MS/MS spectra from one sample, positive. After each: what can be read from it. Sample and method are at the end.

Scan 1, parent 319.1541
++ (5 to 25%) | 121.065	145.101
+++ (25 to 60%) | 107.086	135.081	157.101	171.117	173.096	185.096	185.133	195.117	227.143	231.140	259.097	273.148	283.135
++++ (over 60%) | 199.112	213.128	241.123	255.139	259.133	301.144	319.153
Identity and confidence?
Ion formula C18H23O5+; adduct and structure open. Retention 6.3 min.
Peaks: m/z 319.153 C18H23O5+ (precursor); m/z 301.144 C18H21O4+ (loss of H2O); m/z 273.148 C17H21O3+ (loss of CH2O2); m/z 259.133 C16H19O3+ (loss of C2H4O2); m/z 259.097 C15H15O4+ (loss of C3H8O); m/z 255.139 C17H19O2+ (loss of CH2O2 + H2O); m/z 241.123 C16H17O2+ (loss of C2H6O3); m/z 227.143 C16H19O+ (loss of C2H4O4); m/z 213.128 C15H17O+; m/z 199.112 C14H15O+; m/z 195.117 C15H15+; m/z 185.133 C14H17+; m/z 185.096 C13H13O+; m/z 173.096 C12H13O+; m/z 171.117 C13H15+; m/z 157.101 C12H13+; m/z 145.101 C11H13+; m/z 135.081 C9H11O+; m/z 121.065 C8H9O+; m/z 107.086 C8H11+

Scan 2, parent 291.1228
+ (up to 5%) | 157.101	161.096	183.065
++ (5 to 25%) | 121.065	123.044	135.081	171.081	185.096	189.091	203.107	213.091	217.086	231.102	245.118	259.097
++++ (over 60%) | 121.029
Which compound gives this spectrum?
Likely formula C16H18O5 ([M+H]+, ion C16H19O5+). Retention 6.2 min.
Peaks: m/z 259.097 C15H15O4+ (loss of CH4O); m/z 245.118 C15H17O3+ (loss of CH2O2); m/z 231.102 C14H15O3+ (loss of C2H4O2); m/z 217.086 C13H13O3+ (loss of C3H6O2); m/z 213.091 C14H13O2+ (loss of C2H6O3); m/z 203.107 C13H15O2+ (loss of C3H4O3); m/z 189.091 C12H13O2+; m/z 185.096 C13H13O+; m/z 183.065 C9H11O4+; m/z 171.081 C12H11O+; m/z 161.096 C11H13O+; m/z 135.081 C9H11O+; m/z 123.044 C7H7O2+; m/z 121.065 C8H9O+; m/z 121.029 C7H5O2+

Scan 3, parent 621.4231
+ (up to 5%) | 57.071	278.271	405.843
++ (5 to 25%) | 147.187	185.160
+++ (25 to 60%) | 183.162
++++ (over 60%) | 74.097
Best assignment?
No annotation. Retention 7.3 min.

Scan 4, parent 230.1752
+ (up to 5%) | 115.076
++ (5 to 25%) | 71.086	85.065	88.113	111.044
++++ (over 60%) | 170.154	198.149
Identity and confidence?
Likely formula C12H23NO3 ([M+H]+, ion C12H24NO3+). Class: Fatty Acyls. Retention 6.4 min.
Peaks: m/z 198.149 C11H20NO2+ (loss of CH4O); m/z 170.154 C10H20NO+ (loss of C2H4O2); m/z 115.076 C6H11O2+; m/z 111.044 C6H7O2+; m/z 88.113 C5H14N+; m/z 85.065 C5H9O+; m/z 71.086 C5H11+

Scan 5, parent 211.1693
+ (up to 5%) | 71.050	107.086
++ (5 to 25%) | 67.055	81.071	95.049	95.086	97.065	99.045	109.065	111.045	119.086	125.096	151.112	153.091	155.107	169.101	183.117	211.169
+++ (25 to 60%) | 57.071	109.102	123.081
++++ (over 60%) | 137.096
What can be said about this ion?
Likely formula C13H22O2 ([M+H]+, ion C13H23O2+). Retention 7.7 min.
Peaks: m/z 211.169 C13H23O2+ (precursor); m/z 155.107 C9H15O2+ (loss of C4H8); m/z 153.091 C9H13O2+ (loss of C4H10); m/z 151.112 C10H15O+ (loss of C3H8O); m/z 137.096 C9H13O+ (loss of C4H10O); m/z 125.096 C8H13O+ (loss of C5H10O); m/z 123.081 C8H11O+ (loss of C5H12O); m/z 111.045 C6H7O2+; m/z 109.102 C8H13+; m/z 109.065 C7H9O+; m/z 107.086 C8H11+; m/z 99.045 C5H7O2+; m/z 97.065 C6H9O+; m/z 95.086 C7H11+; m/z 95.049 C6H7O+; m/z 81.071 C6H9+; m/z 71.050 C4H7O+; m/z 67.055 C5H7+; m/z 57.071 C4H9+

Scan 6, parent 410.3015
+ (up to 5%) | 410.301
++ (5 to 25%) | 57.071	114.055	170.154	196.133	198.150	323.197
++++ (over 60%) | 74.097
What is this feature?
Best ion formula, uncertain: C22H40N3O4+. Retention 6.8 min.
Peaks: m/z 410.301 C22H40N3O4+ (precursor); m/z 198.150 C11H20NO2+; m/z 196.133 C11H18NO2+; m/z 170.154 C10H20NO+; m/z 114.055 C5H8NO2+; m/z 74.097 C4H12N+; m/z 57.071 C4H9+

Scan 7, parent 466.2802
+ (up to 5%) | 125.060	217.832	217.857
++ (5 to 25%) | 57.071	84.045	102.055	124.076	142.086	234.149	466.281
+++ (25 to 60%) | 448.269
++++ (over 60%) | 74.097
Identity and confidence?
Best ion formula, uncertain: C25H40NO7+. Retention 6.2 min.
Peaks: m/z 466.281 C25H40NO7+ (precursor); m/z 448.269 C25H38NO6+ (loss of H2O); m/z 142.086 C7H12NO2+; m/z 124.076 C7H10NO+; m/z 102.055 C4H8NO2+; m/z 84.045 C4H6NO+; m/z 74.097 C4H12N+; m/z 57.071 C4H9+

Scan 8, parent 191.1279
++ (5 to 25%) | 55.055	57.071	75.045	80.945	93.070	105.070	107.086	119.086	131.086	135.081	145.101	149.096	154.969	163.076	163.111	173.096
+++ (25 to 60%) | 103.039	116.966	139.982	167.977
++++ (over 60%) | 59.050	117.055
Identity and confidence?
Likely formula C9H18O4 ([M+H]+, ion C9H19O4+). Retention 6.0 min.
Peaks: m/z 119.086 C9H11+ (loss of H8O4); m/z 117.055 C5H9O3+ (loss of C4H10O); m/z 107.086 C8H11+ (loss of CH8O4); m/z 105.070 C8H9+ (loss of CH10O4); m/z 103.039 C4H7O3+ (loss of C5H12O); m/z 93.070 C7H9+ (loss of C2H10O4); m/z 75.045 C3H7O2+; m/z 59.050 C3H7O+; m/z 57.071 C4H9+; m/z 55.055 C4H7+

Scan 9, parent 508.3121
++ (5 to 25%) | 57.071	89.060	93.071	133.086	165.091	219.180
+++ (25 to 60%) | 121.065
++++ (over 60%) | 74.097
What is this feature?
Ion formula C24H46NO10+; adduct and structure open. Class: Phenol ethers. Retention 6.3 min.
Peaks: m/z 165.091 C10H13O2+; m/z 133.086 C6H13O3+; m/z 121.065 C8H9O+; m/z 93.071 C7H9+; m/z 89.060 C4H9O2+; m/z 57.071 C4H9+

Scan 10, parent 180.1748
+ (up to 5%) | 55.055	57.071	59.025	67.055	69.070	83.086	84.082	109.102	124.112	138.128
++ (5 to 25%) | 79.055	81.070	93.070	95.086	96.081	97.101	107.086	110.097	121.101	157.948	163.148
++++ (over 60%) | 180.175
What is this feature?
Ion formula C12H22N+; adduct and structure open. Retention 6.8 min.
Peaks: m/z 180.175 C12H22N+ (precursor); m/z 163.148 C12H19+ (loss of NH3); m/z 138.128 C9H16N+ (loss of C3H6); m/z 124.112 C8H14N+ (loss of C4H8); m/z 121.101 C9H13+ (loss of C3H9N); m/z 110.097 C7H12N+ (loss of C5H10); m/z 109.102 C8H13+ (loss of C4H9N); m/z 107.086 C8H11+ (loss of C4H11N); m/z 97.101 C7H13+ (loss of C5H9N); m/z 96.081 C6H10N+ (loss of C6H12); m/z 95.086 C7H11+ (loss of C5H11N); m/z 93.070 C7H9+ (loss of C5H13N); m/z 84.082 C5H10N+ (loss of C7H12); m/z 83.086 C6H11+ (loss of C6H11N); m/z 81.070 C6H9+ (loss of C6H13N); m/z 79.055 C6H7+; m/z 69.070 C5H9+; m/z 67.055 C5H7+; m/z 57.071 C4H9+; m/z 55.055 C4H7+

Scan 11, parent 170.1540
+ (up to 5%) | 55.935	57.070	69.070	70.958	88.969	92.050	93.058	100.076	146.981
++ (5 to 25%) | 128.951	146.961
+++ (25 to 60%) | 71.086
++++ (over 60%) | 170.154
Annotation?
Ion formula C10H20NO+; adduct and structure open. Possibly formed in the source. Retention 7.5 min.
Peaks: m/z 170.154 C10H20NO+ (precursor); m/z 100.076 C5H10NO+ (loss of C5H10); m/z 71.086 C5H11+ (loss of C5H9NO); m/z 69.070 C5H9+; m/z 57.070 C4H9+

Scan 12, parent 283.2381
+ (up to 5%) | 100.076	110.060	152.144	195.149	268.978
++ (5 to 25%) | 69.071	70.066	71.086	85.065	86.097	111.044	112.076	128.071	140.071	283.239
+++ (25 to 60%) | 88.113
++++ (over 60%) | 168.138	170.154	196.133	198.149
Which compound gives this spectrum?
Likely formula C16H30N2O2 ([M+H]+, ion C16H31N2O2+). Retention 6.9 min.
Peaks: m/z 283.239 C16H31N2O2+ (precursor); m/z 198.149 C11H20NO2+ (loss of C5H11N); m/z 196.133 C11H18NO2+ (loss of C5H13N); m/z 170.154 C10H20NO+; m/z 168.138 C10H18NO+; m/z 152.144 C10H18N+; m/z 140.071 C7H10NO2+; m/z 128.071 C6H10NO2+; m/z 112.076 C6H10NO+; m/z 111.044 C6H7O2+; m/z 100.076 C5H10NO+; m/z 88.113 C5H14N+; m/z 86.097 C5H12N+; m/z 85.065 C5H9O+; m/z 71.086 C5H11+; m/z 70.066 C4H8N+; m/z 69.071 C5H9+

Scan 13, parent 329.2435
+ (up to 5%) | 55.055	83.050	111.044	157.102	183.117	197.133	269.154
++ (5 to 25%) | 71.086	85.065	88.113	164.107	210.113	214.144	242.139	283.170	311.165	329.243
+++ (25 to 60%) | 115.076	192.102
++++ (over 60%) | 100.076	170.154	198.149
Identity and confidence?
Likely formula C17H32N2O4 ([M+H]+, ion C17H33N2O4+). Retention 6.1 min.
Peaks: m/z 329.243 C17H33N2O4+ (precursor); m/z 242.139 C12H20NO4+ (loss of C5H13N); m/z 214.144 C11H20NO3+; m/z 198.149 C11H20NO2+; m/z 170.154 C10H20NO+; m/z 164.107 C10H14NO+; m/z 115.076 C6H11O2+; m/z 111.044 C6H7O2+; m/z 100.076 C5H10NO+; m/z 88.113 C5H14N+; m/z 85.065 C5H9O+; m/z 83.050 C5H7O+; m/z 71.086 C5H11+; m/z 55.055 C4H7+

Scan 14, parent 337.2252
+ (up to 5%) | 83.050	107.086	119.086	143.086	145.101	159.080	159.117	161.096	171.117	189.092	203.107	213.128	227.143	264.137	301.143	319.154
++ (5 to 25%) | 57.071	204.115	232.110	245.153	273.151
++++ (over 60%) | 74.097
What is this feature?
Unknown. Retention 6.4 min.

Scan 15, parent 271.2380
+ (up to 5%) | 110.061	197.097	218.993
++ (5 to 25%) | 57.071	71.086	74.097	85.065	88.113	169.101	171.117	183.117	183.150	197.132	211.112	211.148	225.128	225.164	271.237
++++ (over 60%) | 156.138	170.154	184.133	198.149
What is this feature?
Likely formula C15H30N2O2 ([M+H]+, ion C15H31N2O2+). Retention 6.6 min.
Peaks: m/z 271.237 C15H31N2O2+ (precursor); m/z 198.149 C11H20NO2+ (loss of C4H11N); m/z 184.133 C10H18NO2+ (loss of C5H13N); m/z 183.150 C10H19N2O+ (loss of C5H12O); m/z 170.154 C10H20NO+; m/z 156.138 C9H18NO+; m/z 110.061 C6H8NO+; m/z 88.113 C5H14N+; m/z 85.065 C5H9O+; m/z 74.097 C4H12N+; m/z 71.086 C5H11+; m/z 57.071 C4H9+
Candidates for C15H30N2O2 [M+H]+, with the chance of each: CCCCCNC(=O)CCCCC(=O)NCCCC (in silico) (0.15); other (0.85)

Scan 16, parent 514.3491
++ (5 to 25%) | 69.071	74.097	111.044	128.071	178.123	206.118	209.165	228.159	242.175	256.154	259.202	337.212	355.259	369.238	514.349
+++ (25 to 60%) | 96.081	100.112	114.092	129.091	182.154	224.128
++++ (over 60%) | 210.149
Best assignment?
Likely formula C26H47N3O7 ([M+H]+, ion C26H48N3O7+). Class: Fatty Acyls. Retention 6.0 min.
Peaks: m/z 514.349 C26H48N3O7+ (precursor); m/z 259.202 C13H27N2O3+; m/z 256.154 C13H22NO4+; m/z 242.175 C13H24NO3+; m/z 228.159 C12H22NO3+; m/z 224.128 C12H18NO3+; m/z 210.149 C12H20NO2+; m/z 209.165 C12H21N2O+; m/z 206.118 C12H16NO2+; m/z 182.154 C11H20NO+; m/z 178.123 C11H16NO+; m/z 129.091 C7H13O2+; m/z 128.071 C6H10NO2+; m/z 114.092 C6H12NO+; m/z 111.044 C6H7O2+; m/z 100.112 C6H14N+; m/z 96.081 C6H10N+; m/z 74.097 C4H12N+; m/z 69.071 C5H9+
Candidates for C26H47N3O7 [M+H]+, with the chance of each: COC(=O)CCCCCNC(=O)CCCCCNC(=O)CCCCCNC(=O)CCCCC(=O)OC (0.46); other (0.54)

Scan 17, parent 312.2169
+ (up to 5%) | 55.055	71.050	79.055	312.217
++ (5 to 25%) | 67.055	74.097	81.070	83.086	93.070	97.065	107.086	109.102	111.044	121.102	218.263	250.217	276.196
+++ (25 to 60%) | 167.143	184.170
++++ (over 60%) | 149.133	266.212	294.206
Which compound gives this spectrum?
Ion formula C17H30NO4+; adduct and structure open. Retention 6.2 min.
Peaks: m/z 312.217 C17H30NO4+ (precursor); m/z 294.206 C17H28NO3+ (loss of H2O); m/z 276.196 C17H26NO2+ (loss of 2 H2O); m/z 266.212 C16H28NO2+ (loss of CH2O2); m/z 250.217 C16H28NO+ (loss of CH2O3); m/z 184.170 C11H22NO+; m/z 167.143 C11H19O+; m/z 149.133 C11H17+; m/z 121.102 C9H13+; m/z 111.044 C6H7O2+; m/z 109.102 C8H13+; m/z 107.086 C8H11+; m/z 97.065 C6H9O+; m/z 93.070 C7H9+; m/z 83.086 C6H11+; m/z 81.070 C6H9+; m/z 74.097 C4H12N+; m/z 71.050 C4H7O+; m/z 67.055 C5H7+; m/z 55.055 C4H7+

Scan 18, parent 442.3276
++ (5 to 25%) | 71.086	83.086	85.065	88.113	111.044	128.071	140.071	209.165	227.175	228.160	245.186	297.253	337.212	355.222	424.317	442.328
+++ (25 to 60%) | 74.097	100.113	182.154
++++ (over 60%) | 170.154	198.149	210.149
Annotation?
Ion formula C23H44N3O5+; adduct and structure open. Retention 5.8 min.
Peaks: m/z 442.328 C23H44N3O5+ (precursor); m/z 424.317 C23H42N3O4+ (loss of H2O); m/z 245.186 C12H25N2O3+; m/z 228.160 C12H22NO3+; m/z 227.175 C12H23N2O2+; m/z 210.149 C12H20NO2+; m/z 209.165 C12H21N2O+; m/z 198.149 C11H20NO2+; m/z 182.154 C11H20NO+; m/z 170.154 C10H20NO+; m/z 140.071 C7H10NO2+; m/z 128.071 C6H10NO2+; m/z 111.044 C6H7O2+; m/z 100.113 C6H14N+; m/z 88.113 C5H14N+; m/z 85.065 C5H9O+; m/z 83.086 C6H11+; m/z 74.097 C4H12N+; m/z 71.086 C5H11+

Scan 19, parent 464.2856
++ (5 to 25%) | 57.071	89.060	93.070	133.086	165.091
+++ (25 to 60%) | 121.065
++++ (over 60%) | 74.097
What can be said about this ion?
Ion formula C22H42NO9+; adduct and structure open. Class: Phenol ethers. Retention 6.2 min.
Peaks: m/z 165.091 C10H13O2+; m/z 133.086 C6H13O3+; m/z 121.065 C8H9O+; m/z 93.070 C7H9+; m/z 89.060 C4H9O2+; m/z 57.071 C4H9+

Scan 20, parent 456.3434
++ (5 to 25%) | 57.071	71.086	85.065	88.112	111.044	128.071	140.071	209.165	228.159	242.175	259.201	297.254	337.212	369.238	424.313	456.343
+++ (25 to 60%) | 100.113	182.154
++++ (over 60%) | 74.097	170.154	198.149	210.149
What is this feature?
Likely formula C24H45N3O5 ([M+H]+, ion C24H46N3O5+). Retention 6.7 min.
Peaks: m/z 456.343 C24H46N3O5+ (precursor); m/z 297.254 C17H33N2O2+; m/z 242.175 C13H24NO3+; m/z 228.159 C12H22NO3+; m/z 210.149 C12H20NO2+; m/z 209.165 C12H21N2O+; m/z 198.149 C11H20NO2+; m/z 182.154 C11H20NO+; m/z 170.154 C10H20NO+; m/z 140.071 C7H10NO2+; m/z 128.071 C6H10NO2+; m/z 111.044 C6H7O2+; m/z 100.113 C6H14N+; m/z 88.112 C5H14N+; m/z 85.065 C5H9O+; m/z 74.097 C4H12N+; m/z 71.086 C5H11+; m/z 57.071 C4H9+

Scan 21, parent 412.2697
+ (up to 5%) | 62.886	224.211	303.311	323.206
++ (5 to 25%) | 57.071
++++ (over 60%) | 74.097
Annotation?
Ion formula C22H38NO6+; adduct and structure open. Another ion of the same compound would help confirm this. Retention 7.4 min.
Peaks: m/z 74.097 C4H12N+; m/z 57.071 C4H9+

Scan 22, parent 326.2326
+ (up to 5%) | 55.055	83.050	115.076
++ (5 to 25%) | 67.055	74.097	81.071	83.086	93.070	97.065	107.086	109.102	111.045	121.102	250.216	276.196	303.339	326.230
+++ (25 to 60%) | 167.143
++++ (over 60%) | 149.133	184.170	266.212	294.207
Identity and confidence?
Ion formula C18H32NO4+; adduct and structure open. Retention 7.5 min.
Peaks: m/z 326.230 C18H32NO4+ (precursor); m/z 294.207 C17H28NO3+ (loss of CH4O); m/z 276.196 C17H26NO2+ (loss of CH6O2); m/z 266.212 C16H28NO2+ (loss of C2H4O2); m/z 184.170 C11H22NO+; m/z 167.143 C11H19O+; m/z 149.133 C11H17+; m/z 121.102 C9H13+; m/z 111.045 C6H7O2+; m/z 109.102 C8H13+; m/z 107.086 C8H11+; m/z 97.065 C6H9O+; m/z 93.070 C7H9+; m/z 83.086 C6H11+; m/z 83.050 C5H7O+; m/z 81.071 C6H9+; m/z 74.097 C4H12N+; m/z 67.055 C5H7+

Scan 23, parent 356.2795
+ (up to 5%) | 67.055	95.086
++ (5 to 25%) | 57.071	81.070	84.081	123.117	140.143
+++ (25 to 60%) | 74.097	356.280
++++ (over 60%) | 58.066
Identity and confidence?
Likely formula C20H37NO4 ([M+H]+, ion C20H38NO4+). Class: Fatty Acyls. Retention 6.0 min.
Peaks: m/z 356.280 C20H38NO4+ (precursor); m/z 140.143 C9H18N+; m/z 123.117 C9H15+; m/z 84.081 C5H10N+; m/z 81.070 C6H9+; m/z 74.097 C4H12N+; m/z 58.066 C3H8N+; m/z 57.071 C4H9+
Candidates for C20H37NO4 [M+H]+, with the chance of each: COC(=O)CCCCCCCCC(=O)OC1CC(C)(C)NC(C)(C)C1 (in silico) (0.11); CCC(C)(CC(C)(C)C(=O)OC)C(=O)OC1CC(C)(C)NC(C)(C)C1 (0.03); other (0.86)

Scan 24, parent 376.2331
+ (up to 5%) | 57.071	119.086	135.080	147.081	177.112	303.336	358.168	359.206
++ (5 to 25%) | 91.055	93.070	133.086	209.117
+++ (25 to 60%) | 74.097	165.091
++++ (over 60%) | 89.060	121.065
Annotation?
Ion formula C18H34NO7+; adduct and structure open. Class: Phenol ethers. Retention 5.8 min.
Peaks: m/z 165.091 C10H13O2+; m/z 147.081 C10H11O+; m/z 133.086 C6H13O3+; m/z 121.065 C8H9O+; m/z 93.070 C7H9+; m/z 91.055 C7H7+; m/z 89.060 C4H9O2+

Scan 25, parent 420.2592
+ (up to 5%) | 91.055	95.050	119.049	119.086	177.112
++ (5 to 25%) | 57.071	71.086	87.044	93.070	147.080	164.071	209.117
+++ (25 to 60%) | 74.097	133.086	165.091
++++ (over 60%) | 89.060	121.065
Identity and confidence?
Ion formula C20H38NO8+; adduct and structure open. Class: Phenol ethers. Retention 6.0 min.
Peaks: m/z 177.112 C8H17O4+; m/z 165.091 C10H13O2+; m/z 164.071 C9H10NO2+; m/z 147.080 C10H11O+; m/z 133.086 C6H13O3+; m/z 121.065 C8H9O+; m/z 93.070 C7H9+; m/z 89.060 C4H9O2+; m/z 87.044 C4H7O2+; m/z 71.086 C5H11+; m/z 57.071 C4H9+

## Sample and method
Source given for the study: environmental samples
MS platform: Q Exactive HF
Preparation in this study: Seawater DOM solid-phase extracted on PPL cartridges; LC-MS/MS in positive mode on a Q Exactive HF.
Material: seawater dissolved organic matter
Method: LC-MS/MS positive mode, Q Exactive HF
Setting: incubation experiment E3
Extract: PPL solid-phase extraction
Study: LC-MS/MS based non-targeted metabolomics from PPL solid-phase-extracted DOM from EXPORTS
Tags: DOM, LC-MS/MS
